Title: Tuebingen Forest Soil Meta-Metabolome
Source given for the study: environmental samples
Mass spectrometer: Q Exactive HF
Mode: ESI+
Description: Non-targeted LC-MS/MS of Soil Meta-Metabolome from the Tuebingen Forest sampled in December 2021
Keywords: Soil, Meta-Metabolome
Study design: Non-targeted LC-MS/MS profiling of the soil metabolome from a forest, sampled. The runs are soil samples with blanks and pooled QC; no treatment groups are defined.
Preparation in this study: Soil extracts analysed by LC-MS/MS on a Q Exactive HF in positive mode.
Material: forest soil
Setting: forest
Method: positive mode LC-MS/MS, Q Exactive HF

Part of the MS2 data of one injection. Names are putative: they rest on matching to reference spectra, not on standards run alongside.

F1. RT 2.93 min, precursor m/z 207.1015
71.0496(18) C4H7O+,81.0705(25) C6H9+,91.0550(23) C7H7+,93.0705(36) C7H9+,95.0496(59) C6H7O+
95.0858(34) C7H11+,105.0703(36) C8H9+,107.0857(35) C8H11+,109.0651(100) C7H9O+,117.0697(18) C9H9+
119.0856(52) C9H11+,121.0651(28) C8H9O+,121.1015(19),123.0807(45) C8H11O+,133.1011(30)
135.0804(30) C9H11O+,137.0962(20) C9H13O+,147.0805(56) C10H11O+,149.0590(17) C9H9O2+,149.0962(32) C10H13O+
151.0750(17) C9H11O2+,161.0962(31) C11H13O+,163.0752(26) C10H11O2+,164.0831(24) C10H12O2+•,165.0908(46) C10H13O2+
184.9696(38),189.0910(79) C12H13O2+,207.1012(44) precursor
-> Ion formula C12H15O3+; adduct and structure open. Confidence 0.99.

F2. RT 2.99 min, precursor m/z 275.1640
81.0703(30) C6H9+,83.0495(19) C5H7O+,93.0699(22) C7H9+,95.0861(23) C7H11+,97.0652(26) C6H9O+
105.0700(21) C8H9+,107.0858(21) C8H11+,109.0650(17) C7H9O+,109.1012(16) C8H13+,119.0857(22) C9H11+
121.1012(18),131.0854(18),133.1009(18),143.0853(16) C11H11+,145.1013(22)
147.0803(20) C10H11O+,147.1168(25),157.1007(17) C12H13+,159.0803(19) C11H11O+,159.1165(24)
161.0957(17) C11H13O+,171.1165(29) C13H15+,173.0957(18) C12H13O+,175.0383(15) C10H7O3+,217.1219(20) C14H17O2+
229.1584(35) C16H21O+,230.1644(15),275.1634(100) precursor
-> C17H23O3+; most likely C17H22O3 as [M+H]+. No structure assigned. Confidence 0.89.
Structure candidates for C17H22O3 [M+H]+, most likely first: CC12CCCC3(OC1=O)C2CC=C1CC(=O)CCC13C, p=0.09; CC1(C(=O)O)CCCC2(C)C3=CC(=O)CCC3=CCC12, p=0.07; CC12CCC(=O)C=C1CCC1C2=CCCC1(C)C(=O)O, p=0.06; CC1C(=O)CCC2(C)C1=CCC1(C(=O)O)CCCC=C21, p=0.05; none of these, p=0.73

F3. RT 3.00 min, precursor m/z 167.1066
59.0498(5) C3H7O+,67.0548(7) C5H7+,79.0548(7) C6H7+,81.0704(85) C6H9+,82.0736(7)
84.9602(20),87.0445(59) C4H7O2+,93.0703(13) C7H9+,95.0859(38) C7H11+,96.0890(4)
101.0599(4) C5H9O2+,107.0858(7) C8H11+,109.0650(3) C7H9O+,111.0441(6) C6H7O2+,116.9661(7)
121.1013(27),125.0598(7) C7H9O2+,139.0755(6) C8H11O2+,139.1116(28) C9H15O+,139.9822(6)
149.0960(6) C10H13O+,167.1065(100) precursor
-> Ion formula C10H15O2+; adduct and structure open. Confidence 1.00.

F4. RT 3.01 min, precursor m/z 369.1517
74.0970(6),185.0419(17) C6H10NaO5+,186.0449(1),189.0884(11) C10H14NaO2+,190.0919(2)
203.0524(16) C6H12NaO6+,204.0560(1),207.0990(19) C10H16NaO3+,208.1023(2),369.1513(100) precursor
-> C16H26NaO8+; most likely C16H26O8 as [M+Na]+. No structure assigned. Confidence 0.92.

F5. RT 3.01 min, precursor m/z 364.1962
81.0704(11) C6H9+,87.0445(4) C4H7O2+,139.1116(6) C9H15O+,167.1065(100) C10H15O2+,168.1099(13)
-> C16H30NO8+; most likely C16H26O8 as [M+NH4]+. No structure assigned. Confidence 0.99.

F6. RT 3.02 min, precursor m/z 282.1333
69.0704(8) C5H9+,74.0969(17) C4H12N+,81.0701(9) C6H9+,89.0601(6) C4H9O2+,93.0703(7) C7H9+
95.0858(10) C7H11+,99.0442(8) C5H7O2+,105.0703(7) C8H9+,107.0859(7) C8H11+,109.0652(5) C7H9O+
119.0859(7) C9H11+,131.0857(6),133.1010(7),135.0804(6) C9H11O+,137.0595(8) C8H9O2+
159.1175(8),165.0545(6) C9H9O3+,171.1166(6) C13H15+,183.1169(6),197.1333(6)
204.1015(30) C12H14NO2+,218.9414(7),232.0966(100) C13H14NO3+,233.0997(17),237.1630(6)
250.1069(47) C13H16NO4+,251.1104(7),282.1328(8) precursor
-> C14H20NO5+; most likely C14H19NO5 as [M+H]+. No structure assigned. Confidence 0.92.

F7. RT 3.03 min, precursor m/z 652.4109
87.0446(14) C4H7O2+,89.0602(100) C4H9O2+,90.0634(5),133.0860(40),177.1121(7) C8H17O4+
-> Formula C28H58O15, ion [M+NH4]+. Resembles HO-PEG14-OH (OCCOCCOCCOCCOCCOCCOCCOCCOCCOCCOCCOCCOCCOCCO) but not peak for peak; possibly an isomer.

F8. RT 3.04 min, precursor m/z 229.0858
91.0547(33) C7H7+,107.0494(83) C7H7O+,108.0528(8),111.0443(8) C6H7O2+,119.0493(43) C8H7O+
120.0582(7),121.0287(6) C7H5O2+,123.0441(5) C7H7O2+,135.0440(100) C8H7O2+,136.0477(9)
145.0649(6) C10H9O+,155.0855(5) C12H11+,165.0697(12) C13H9+,183.0804(14) C13H11O+,211.0752(12) C14H11O2+
229.0858(76) precursor
-> Ion formula C14H13O3+; adduct and structure open. Confidence 1.00.

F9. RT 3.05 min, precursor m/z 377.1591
55.0186(18) C3H3O+,74.0970(77),75.1004(8),89.0602(29) C4H9O2+,95.0494(11) C6H7O+
95.0859(13) C7H11+,99.0446(8) C5H7O2+,107.0858(9) C8H11+,109.1014(9) C8H13+,119.0858(10) C9H11+
123.0806(9) C8H11O+,125.0597(9) C7H9O2+,131.0494(9) C9H7O+,133.0861(9),137.0598(36) C8H9O2+
137.0963(16) C9H13O+,147.0441(32) C9H7O2+,151.0388(100) C8H7O3+,152.0426(8),155.1064(8) C9H15O2+
163.0750(11) C10H11O2+,165.0908(12) C10H13O2+,175.0751(9) C11H11O2+,179.0701(41) C10H11O3+,189.0907(13) C12H13O2+
201.1116(11) C10H17O4+,205.0851(8),359.1475(10)
-> C20H25O7+; most likely C20H24O7 as [M+H]+. No structure assigned. Confidence 0.92.
Structure candidates for C20H24O7 [M+H]+, most likely first: COc1cc(C(O)C(CO)Oc2ccc(C=CCO)cc2OC)ccc1O, p=0.15; COc1cc(C2OC(C(OC)c3ccc(O)c(OC)c3)CC2O)ccc1O, p=0.05; none of these, p=0.80

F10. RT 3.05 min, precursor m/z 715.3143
70.0657(8),74.0968(4),86.0604(5),185.0415(8) C6H10NaO5+,189.0875(6)
203.0528(5) C6H12NaO6+,207.0990(7) C10H16NaO3+,216.9835(26) C3H5O11+,303.3225(6),369.1521(100) C16H26NaO8+
370.1539(18)
-> Ion formula C32H52NaO16+; adduct and structure open. Confidence 0.95.

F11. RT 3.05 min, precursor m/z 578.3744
70.0657(4),74.0970(29),87.0446(13) C4H7O2+,89.0601(100) C4H9O2+,90.0633(6)
133.0859(45),134.0892(4),177.1115(9) C8H17O4+
-> Ion formula C25H56NO13+; adduct and structure open. Confidence 1.00.

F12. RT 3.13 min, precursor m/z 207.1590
55.0549(38) C4H7+,57.0706(38) C4H9+,81.0702(9) C6H9+,83.0860(48) C6H11+,89.0601(100) C4H9O2+
93.0704(18) C7H9+,95.0860(12) C7H11+,99.0444(12) C5H7O2+,101.0962(12) C6H13O+,105.0700(14) C8H9+
107.0859(19) C8H11+,109.0652(13) C7H9O+,119.0856(15) C9H11+,121.0650(9),121.1013(8)
123.0807(11) C8H11O+,128.1433(78),131.0858(11),133.1007(11),135.0804(9)
145.1006(9),147.1166(10),149.0598(10),149.0960(22),151.0752(11)
161.0962(9),163.1115(10),184.9693(17)
-> C10H23O4+; most likely C10H22O4 as [M+H]+. No structure assigned. Confidence 1.00.
Structure candidates for C10H22O4 [M+H]+, most likely first: Triethylene glycol monobutyl ether, CCCCOCCOCCOCCO, p=0.16; none of these, p=0.84
